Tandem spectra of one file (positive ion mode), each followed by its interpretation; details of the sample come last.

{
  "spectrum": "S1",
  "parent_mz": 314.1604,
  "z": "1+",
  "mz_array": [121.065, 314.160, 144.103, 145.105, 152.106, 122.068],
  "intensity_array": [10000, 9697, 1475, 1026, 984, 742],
  "ion": ["C8H9O+", "C15H24NO6+ (precursor)", "C7H14NO2+", "", "C9H14NO+", ""]
}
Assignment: Ion C15H24NO6+, likely [M+H]+ of C15H23NO6; structure open. (p = 0.97). RT 18 s.
Ranked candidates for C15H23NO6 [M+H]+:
  0.23 CNCCc1ccc(OC2OC(CO)C(O)C(O)C2O)cc1 (in silico)
  0.77 something else

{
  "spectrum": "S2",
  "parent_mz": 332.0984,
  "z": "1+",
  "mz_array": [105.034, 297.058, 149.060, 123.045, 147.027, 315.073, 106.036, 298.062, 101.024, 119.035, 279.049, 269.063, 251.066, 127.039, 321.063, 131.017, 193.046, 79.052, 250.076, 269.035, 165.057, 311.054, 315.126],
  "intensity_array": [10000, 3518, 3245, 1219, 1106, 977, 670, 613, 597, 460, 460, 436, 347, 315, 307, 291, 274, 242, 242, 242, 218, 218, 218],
  "ion": ["C7H5O+", "C13H13O8+ (H2O + NH3 lost)", "C9H9O2+", "C7H7O2+", "C5H7O5+", "C13H15O9+ (NH3 lost)", "", "", "C4H5O3+", "C4H7O4+", "C13H11O7+ (2 H2O + NH3 lost)", "C12H13O7+ (CH5NO2 lost)", "", "", "", "", "", "", "", "", "", "", ""]
}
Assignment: Ion C13H18NO9+, likely [M+NH4]+ of C13H14O9; structure open. (p = 0.97). RT 69 s.
Ranked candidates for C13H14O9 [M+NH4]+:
  0.50 2-benzoyloxy-3,4,5-trihydroxyhexanedioic acid, O=C(OC(C(=O)O)C(O)C(O)C(O)C(=O)O)c1ccccc1
  0.04 O=C(OC(C(O)C(=O)O)C(O)C(O)C(=O)O)c1ccccc1 (in silico)
  0.46 something else

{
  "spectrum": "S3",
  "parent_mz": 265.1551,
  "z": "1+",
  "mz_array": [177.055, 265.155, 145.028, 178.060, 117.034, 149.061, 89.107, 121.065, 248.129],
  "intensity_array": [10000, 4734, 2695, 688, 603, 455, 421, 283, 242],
  "ion": ["C10H9O3+ feruloyl acylium", "C14H21N2O3+ (precursor)", "C9H5O2+", "", "C8H5O+", "", "C4H13N2+ (piece *NCCCCN)", "", "C14H18NO3+ (NH3 lost)"]
}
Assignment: Neutral formula C14H20N2O3 ([M+H]+); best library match Feruloylputrescine, SMILES COc1cc(C=CC(=O)NCCCCN)ccc1O. A positional isomer or stereoisomer could give the same spectrum. (Cinnamic acids and derivatives). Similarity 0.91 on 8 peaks. RT 80 s.

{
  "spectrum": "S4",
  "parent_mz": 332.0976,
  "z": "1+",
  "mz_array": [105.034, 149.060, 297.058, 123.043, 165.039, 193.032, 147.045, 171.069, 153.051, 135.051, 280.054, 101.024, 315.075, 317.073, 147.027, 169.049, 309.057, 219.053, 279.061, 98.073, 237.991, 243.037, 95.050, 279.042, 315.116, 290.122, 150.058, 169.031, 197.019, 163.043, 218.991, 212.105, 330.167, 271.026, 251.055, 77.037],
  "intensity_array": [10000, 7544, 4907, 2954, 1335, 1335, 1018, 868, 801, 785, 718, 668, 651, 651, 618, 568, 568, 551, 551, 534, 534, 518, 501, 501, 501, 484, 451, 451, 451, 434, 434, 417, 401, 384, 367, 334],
  "ion": ["C7H5O+", "C9H9O2+", "C13H13O8+ (H2O + NH3 lost)", "C7H7O2+", "C5H9O6+", "C6H9O7+", "C9H7O2+", "", "", "", "", "C4H5O3+", "", "", "", "C8H9O4+", "", "", "", "", "", "", "C6H7O+", "", "", "", "", "", "", "", "", "", "", "", "", ""]
}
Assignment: Ion C13H18NO9+, likely [M+NH4]+ of C13H14O9; structure open. (p = 0.92). RT 72 s.
Ranked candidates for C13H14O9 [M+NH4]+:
  0.50 2-benzoyloxy-3,4,5-trihydroxyhexanedioic acid, O=C(OC(C(=O)O)C(O)C(O)C(O)C(=O)O)c1ccccc1
  0.04 O=C(OC(C(O)C(=O)O)C(O)C(O)C(=O)O)c1ccccc1 (in silico)
  0.46 something else

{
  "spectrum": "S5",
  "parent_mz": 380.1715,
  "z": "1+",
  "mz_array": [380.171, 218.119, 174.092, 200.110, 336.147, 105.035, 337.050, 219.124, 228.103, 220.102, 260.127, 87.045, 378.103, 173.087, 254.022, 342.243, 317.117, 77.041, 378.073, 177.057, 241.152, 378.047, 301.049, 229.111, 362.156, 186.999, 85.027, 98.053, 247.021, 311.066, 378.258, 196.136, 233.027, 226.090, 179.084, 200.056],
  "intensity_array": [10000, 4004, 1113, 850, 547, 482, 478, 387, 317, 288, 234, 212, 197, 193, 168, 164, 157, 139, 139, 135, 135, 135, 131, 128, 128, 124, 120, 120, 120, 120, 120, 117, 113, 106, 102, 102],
  "ion": ["C19H26NO7+ (precursor)", "C13H16NO2+", "C11H12NO+", "", "C17H22NO6+ (C2H4O lost)", "C7H5O+", "", "", "C14H14NO2+", "", "C15H18NO3+", "C4H7O2+", "", "", "", "", "", "", "", "", "", "", "", "", "", "", "", "", "", "", "", "", "", "", "", ""]
}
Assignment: Ion C19H26NO7+, likely [M+H]+ of C19H25NO7; structure open. (p = 0.90). RT 97 s.

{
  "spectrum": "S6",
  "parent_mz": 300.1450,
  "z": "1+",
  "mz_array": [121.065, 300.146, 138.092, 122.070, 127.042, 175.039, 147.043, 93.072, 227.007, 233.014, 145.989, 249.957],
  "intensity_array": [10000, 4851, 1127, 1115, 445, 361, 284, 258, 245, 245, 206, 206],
  "ion": ["C8H9O+", "C14H22NO6+ (precursor)", "C8H12NO+", "", "", "", "", "", "", "", "", ""]
}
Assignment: Ion C14H22NO6+, likely [M+H]+ of C14H21NO6; structure open. (p = 0.95). RT 20 s.
Ranked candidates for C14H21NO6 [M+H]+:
  0.15 NCCc1ccc(OC2OC(CO)C(O)C(O)C2O)cc1 (in silico)
  0.85 something else

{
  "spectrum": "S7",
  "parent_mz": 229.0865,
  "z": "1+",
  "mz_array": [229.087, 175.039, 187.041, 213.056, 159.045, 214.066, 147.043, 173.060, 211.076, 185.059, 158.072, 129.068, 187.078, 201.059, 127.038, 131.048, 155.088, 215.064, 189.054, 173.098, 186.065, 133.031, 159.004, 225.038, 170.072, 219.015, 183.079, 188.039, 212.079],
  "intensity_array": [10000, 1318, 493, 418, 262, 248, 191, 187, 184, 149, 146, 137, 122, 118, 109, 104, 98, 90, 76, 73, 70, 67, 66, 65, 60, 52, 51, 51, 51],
  "ion": ["C14H13O3+ (precursor)", "C10H7O3+ (C4H6 lost)", "", "C13H9O3+ (CH4 lost)", "", "", "C9H7O2+ (C5H6O lost)", "C11H9O2+ (C3H4O lost)", "C14H11O2+ (H2O lost)", "C12H9O2+ (C2H4O lost)", "", "", "", "", "C6H7O3+", "C9H7O+ (C5H6O2 lost)", "", "", "C11H9O3+ (C3H4 lost)", "", "", "", "", "", "", "", "", "", ""]
}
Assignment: Ion C14H13O3+, likely [M+H]+ of C14H12O3; structure open. (p = 0.96). RT 56 s.
Ranked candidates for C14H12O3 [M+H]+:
  0.19 Seselin, CC1(C)C=Cc2c(ccc3ccc(=O)oc23)O1
  0.11 Xanthyletin, CC1(C)C=Cc2cc3ccc(=O)oc3cc2O1
  0.70 something else

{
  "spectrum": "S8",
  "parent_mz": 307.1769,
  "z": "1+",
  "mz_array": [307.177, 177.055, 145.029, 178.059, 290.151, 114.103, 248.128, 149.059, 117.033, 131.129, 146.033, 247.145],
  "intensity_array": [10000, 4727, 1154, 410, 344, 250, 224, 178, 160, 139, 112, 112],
  "ion": ["C15H23N4O3+ (precursor)", "C10H9O3+ feruloyl acylium", "C9H5O2+", "", "C15H20N3O3+ (NH3 lost)", "C5H12N3+ (piece *CCCCN=C(N)N)", "C14H18NO3+ (piece *CCCCNC(=O)C=Cc1ccc(O)c(OC)c1)", "C9H9O2+ (piece *C=Cc1ccc(O)c(OC)c1)", "C8H5O+", "C5H15N4+ (piece *NCCCCN=C(N)N)", "", "C14H19N2O2+ (CH4N2O lost)"]
}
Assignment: Feruloyl agmatine, C15H22N4O3, [M+H]+, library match (level 2). SMILES COc1cc(C=CC(=O)NCCCCN=C(N)N)ccc1O. (Phenylpropanoids and polyketides > Cinnamic acids and derivatives). RT 107 s.

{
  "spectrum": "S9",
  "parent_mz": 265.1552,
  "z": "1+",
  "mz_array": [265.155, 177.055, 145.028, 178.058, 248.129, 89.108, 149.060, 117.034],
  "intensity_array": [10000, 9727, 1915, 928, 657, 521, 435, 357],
  "ion": ["C14H21N2O3+ (precursor)", "C10H9O3+ feruloyl acylium", "C9H5O2+", "", "C14H18NO3+ (NH3 lost)", "C4H13N2+ (piece *NCCCCN)", "C9H9O2+ (piece *C=Cc1ccc(O)c(OC)c1)", "C8H5O+"]
}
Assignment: C14H20N2O3, seen as [M+H]+. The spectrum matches Feruloylputrescine, COc1cc(C=CC(=O)NCCCCN)ccc1O (MSI level 2). Belongs to Cinnamic acids and derivatives. RT 93 s.

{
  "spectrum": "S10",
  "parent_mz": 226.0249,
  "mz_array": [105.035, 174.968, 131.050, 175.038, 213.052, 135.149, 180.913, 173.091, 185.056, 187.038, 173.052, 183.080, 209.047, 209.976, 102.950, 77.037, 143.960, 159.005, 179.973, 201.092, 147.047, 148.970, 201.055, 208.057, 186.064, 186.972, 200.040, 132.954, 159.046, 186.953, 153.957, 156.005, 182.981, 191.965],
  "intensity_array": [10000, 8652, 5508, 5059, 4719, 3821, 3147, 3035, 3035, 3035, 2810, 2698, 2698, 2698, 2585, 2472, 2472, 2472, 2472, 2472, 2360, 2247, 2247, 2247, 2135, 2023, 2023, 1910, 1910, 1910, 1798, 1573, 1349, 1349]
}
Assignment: No confident match or formula. RT 82 s.

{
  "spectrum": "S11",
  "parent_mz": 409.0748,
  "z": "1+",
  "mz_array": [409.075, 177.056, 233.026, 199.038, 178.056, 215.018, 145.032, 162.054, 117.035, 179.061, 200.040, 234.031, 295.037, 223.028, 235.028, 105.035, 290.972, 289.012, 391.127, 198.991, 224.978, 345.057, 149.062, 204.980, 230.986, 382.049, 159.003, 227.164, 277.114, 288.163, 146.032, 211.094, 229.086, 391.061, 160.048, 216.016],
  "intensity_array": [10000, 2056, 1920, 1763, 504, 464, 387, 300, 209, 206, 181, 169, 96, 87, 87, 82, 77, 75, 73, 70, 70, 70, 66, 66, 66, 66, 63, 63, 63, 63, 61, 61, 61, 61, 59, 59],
  "ion": ["C16H18NaO11+ (precursor)", "C10H9O3+", "C6H10NaO8+", "", "", "", "", "", "C8H5O+", "", "", "", "", "", "", "", "", "", "", "", "", "", "", "", "", "", "", "", "", "", "", "", "", "", "", ""]
}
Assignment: Ion formula C16H18NaO11+; adduct and structure open. Class: Organooxygen compounds. (p = 0.98). RT 101 s.

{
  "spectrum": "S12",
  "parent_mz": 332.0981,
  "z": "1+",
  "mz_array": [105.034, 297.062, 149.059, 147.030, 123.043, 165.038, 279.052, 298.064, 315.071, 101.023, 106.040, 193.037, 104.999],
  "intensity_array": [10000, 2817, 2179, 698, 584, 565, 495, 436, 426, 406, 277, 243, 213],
  "ion": ["C7H5O+", "C13H13O8+ (H2O + NH3 lost)", "C9H9O2+", "C5H7O5+", "C7H7O2+", "C5H9O6+", "C13H11O7+ (2 H2O + NH3 lost)", "", "C13H15O9+ (NH3 lost)", "C4H5O3+", "", "", ""]
}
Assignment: Ion C13H18NO9+, likely [M+NH4]+ of C13H14O9; structure open. (p = 0.98). RT 71 s.
Ranked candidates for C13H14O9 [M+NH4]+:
  0.50 2-benzoyloxy-3,4,5-trihydroxyhexanedioic acid, O=C(OC(C(=O)O)C(O)C(O)C(O)C(=O)O)c1ccccc1
  0.04 O=C(OC(C(O)C(=O)O)C(O)C(O)C(=O)O)c1ccccc1 (in silico)
  0.46 something else

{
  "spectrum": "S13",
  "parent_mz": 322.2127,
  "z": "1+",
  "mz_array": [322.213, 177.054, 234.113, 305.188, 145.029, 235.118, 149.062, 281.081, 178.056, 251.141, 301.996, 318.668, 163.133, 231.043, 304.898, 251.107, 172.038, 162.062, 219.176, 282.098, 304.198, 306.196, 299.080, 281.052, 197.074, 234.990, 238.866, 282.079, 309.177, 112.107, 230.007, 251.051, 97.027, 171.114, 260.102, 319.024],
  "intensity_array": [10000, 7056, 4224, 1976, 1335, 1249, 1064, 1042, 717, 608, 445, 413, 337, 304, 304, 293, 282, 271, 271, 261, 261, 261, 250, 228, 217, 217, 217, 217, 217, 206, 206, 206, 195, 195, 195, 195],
  "ion": ["C17H28N3O3+ (precursor)", "C10H9O3+", "C13H16NO3+ (C4H12N2 lost)", "C17H25N2O3+ (NH3 lost)", "C9H5O2+", "", "", "", "", "", "", "", "C8H19O3+", "", "", "", "C10H6NO2+", "", "", "", "", "", "", "", "", "", "", "", "", "", "", "", "", "", "", ""]
}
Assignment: Ion C17H28N3O3+, likely [M+H]+ of C17H27N3O3; structure open. Class: Phenols. (p = 0.94). RT 73 s.
Ranked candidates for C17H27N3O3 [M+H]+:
  0.18 COc1cc(C=CC(=O)NCCCNCCCCN)ccc1O (in silico)
  0.15 COc1cc(C=CC(=O)NCCCCNCCCN)ccc1O
  0.67 something else

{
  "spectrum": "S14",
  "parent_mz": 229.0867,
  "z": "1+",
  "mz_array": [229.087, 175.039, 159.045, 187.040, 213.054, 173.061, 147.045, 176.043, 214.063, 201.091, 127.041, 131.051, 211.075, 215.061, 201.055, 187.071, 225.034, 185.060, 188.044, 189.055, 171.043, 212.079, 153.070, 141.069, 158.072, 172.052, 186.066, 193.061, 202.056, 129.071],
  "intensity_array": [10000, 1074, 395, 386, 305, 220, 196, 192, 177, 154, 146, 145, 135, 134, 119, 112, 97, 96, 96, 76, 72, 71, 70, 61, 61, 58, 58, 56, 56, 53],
  "ion": ["C14H13O3+ (precursor)", "C10H7O3+ (C4H6 lost)", "C10H7O2+ (C4H6O lost)", "C11H7O3+ (C3H6 lost)", "C13H9O3+ (CH4 lost)", "C11H9O2+ (C3H4O lost)", "C9H7O2+ (C5H6O lost)", "", "", "C13H13O2+ (CO lost)", "", "", "C14H11O2+ (H2O lost)", "", "C12H9O3+ (C2H4 lost)", "", "", "C12H9O2+ (C2H4O lost)", "", "C11H9O3+ (C3H4 lost)", "C11H7O2+ (C3H6O lost)", "", "C12H9+ (C2H4O3 lost)", "C11H9+ (C3H4O3 lost)", "", "", "", "", "", "C10H9+"]
}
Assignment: Ion formula C14H13O3+; adduct and structure open. (p = 1.00). RT 55 s.

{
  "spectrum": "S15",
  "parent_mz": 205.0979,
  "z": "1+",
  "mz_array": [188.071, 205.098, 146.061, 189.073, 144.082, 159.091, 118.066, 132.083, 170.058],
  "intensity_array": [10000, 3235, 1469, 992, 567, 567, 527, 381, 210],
  "ion": ["C11H10NO2+ (NH3 lost)", "C11H13N2O2+ (precursor)", "", "", "", "C10H11N2+ (CH2O2 lost)", "C8H8N+ (C3H5NO2 lost)", "", ""]
}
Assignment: [M+H]+, C11H12N2O2, NC(Cc1c[nH]c2ccccc12)C(=O)O, Tryptophan [level 2] The isomer O=C(O)CNCc1c[nH]c2ccccc12 fits about as well. Class: Organoheterocyclic compounds / Indoles and derivatives. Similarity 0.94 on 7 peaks. RT 78 s.

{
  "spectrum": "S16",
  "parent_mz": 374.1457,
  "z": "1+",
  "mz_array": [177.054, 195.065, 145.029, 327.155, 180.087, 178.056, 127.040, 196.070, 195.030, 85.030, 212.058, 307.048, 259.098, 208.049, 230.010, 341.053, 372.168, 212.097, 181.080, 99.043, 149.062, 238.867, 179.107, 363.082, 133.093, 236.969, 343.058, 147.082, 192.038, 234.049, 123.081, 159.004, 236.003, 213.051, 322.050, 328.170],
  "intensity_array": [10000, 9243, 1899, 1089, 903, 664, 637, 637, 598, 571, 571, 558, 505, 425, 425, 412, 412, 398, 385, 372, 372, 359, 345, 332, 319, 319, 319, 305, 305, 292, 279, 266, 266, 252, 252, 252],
  "ion": ["C10H9O3+", "C10H11O4+", "C9H5O2+", "", "C6H14NO5+", "", "C6H7O3+", "", "C9H7O5+", "", "", "", "C15H15O4+", "", "", "", "", "", "", "", "", "", "", "", "", "", "", "", "", "", "", "", "", "", "", ""]
}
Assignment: Ion C16H24NO9+, likely [M+NH4]+ of C16H20O9; structure open. Class: Organooxygen compounds. (p = 0.93). RT 102 s.
Ranked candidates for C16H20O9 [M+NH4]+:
  0.45 COc1cc(C=CC(=O)O)ccc1OC1OC(CO)C(O)C(O)C1O
  0.12 Feruloyl Hexoside, COc1cc(C=CC(=O)OC2OC(CO)C(O)C(O)C2O)ccc1O
  0.04 COc1ccc(C=CC(=O)O)cc1OC1OC(CO)C(O)C(O)C1O
  0.39 something else

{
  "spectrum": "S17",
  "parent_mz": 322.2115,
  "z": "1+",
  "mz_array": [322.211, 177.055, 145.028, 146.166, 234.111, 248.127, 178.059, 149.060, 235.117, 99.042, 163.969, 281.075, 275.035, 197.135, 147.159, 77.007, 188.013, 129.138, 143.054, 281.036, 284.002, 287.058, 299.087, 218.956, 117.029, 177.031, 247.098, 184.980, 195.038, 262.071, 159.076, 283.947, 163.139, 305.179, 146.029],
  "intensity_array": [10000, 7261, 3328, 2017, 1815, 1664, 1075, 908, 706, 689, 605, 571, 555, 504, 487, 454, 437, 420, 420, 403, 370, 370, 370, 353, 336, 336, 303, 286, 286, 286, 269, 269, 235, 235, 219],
  "ion": ["C17H28N3O3+ (precursor)", "C10H9O3+", "C9H5O2+", "C7H20N3+", "C13H16NO3+ (C4H12N2 lost)", "C14H18NO3+ (C3H10N2 lost)", "", "C9H9O2+", "", "", "", "", "", "", "", "", "", "C7H17N2+", "", "", "", "", "", "", "C3H5N2O3+", "", "", "", "", "", "", "", "", "", ""]
}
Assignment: Ion C17H28N3O3+, likely [M+H]+ of C17H27N3O3; structure open. (p = 0.94). RT 76 s.
Ranked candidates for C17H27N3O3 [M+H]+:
  0.30 COc1cc(C=CC(=O)NCCCCNCCCN)ccc1O
  0.07 COc1cc(C=CC(=O)NCCCNCCCCN)ccc1O (in silico)
  0.63 something else

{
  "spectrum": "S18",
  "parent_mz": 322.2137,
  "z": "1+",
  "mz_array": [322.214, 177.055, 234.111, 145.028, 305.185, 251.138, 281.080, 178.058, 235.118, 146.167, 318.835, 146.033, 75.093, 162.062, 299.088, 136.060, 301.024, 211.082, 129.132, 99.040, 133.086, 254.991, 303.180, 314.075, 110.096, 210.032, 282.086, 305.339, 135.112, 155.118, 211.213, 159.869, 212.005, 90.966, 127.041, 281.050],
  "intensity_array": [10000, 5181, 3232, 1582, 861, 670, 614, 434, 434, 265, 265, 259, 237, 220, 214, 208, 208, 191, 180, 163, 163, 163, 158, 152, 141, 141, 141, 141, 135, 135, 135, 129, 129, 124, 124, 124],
  "ion": ["C17H28N3O3+ (precursor)", "C10H9O3+", "C13H16NO3+ (C4H12N2 lost)", "C9H5O2+", "C17H25N2O3+ (NH3 lost)", "C13H19N2O3+ (C4H9N lost)", "", "", "", "", "", "", "", "", "", "", "", "", "", "", "", "", "", "", "", "", "", "", "", "", "", "", "", "", "", ""]
}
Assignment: Ion C17H28N3O3+, likely [M+H]+ of C17H27N3O3; structure open. Class: Phenols. (p = 0.95). RT 74 s.
Ranked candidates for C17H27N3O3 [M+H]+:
  0.18 COc1cc(C=CC(=O)NCCCNCCCCN)ccc1O (in silico)
  0.15 COc1cc(C=CC(=O)NCCCCNCCCN)ccc1O
  0.67 something else

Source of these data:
Organism or sample type: Citrus sinensis
Mass spectrometer: maXis 4G
Preparation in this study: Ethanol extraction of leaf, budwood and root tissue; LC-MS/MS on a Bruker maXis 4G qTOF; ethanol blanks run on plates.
Genotype: rootstock Swingle
Health: Sick
Extract: ethanol
Material: Budwood
Strain: Valencia scion
Setting: orchard grove
Disease rating: 4.5
Dataset: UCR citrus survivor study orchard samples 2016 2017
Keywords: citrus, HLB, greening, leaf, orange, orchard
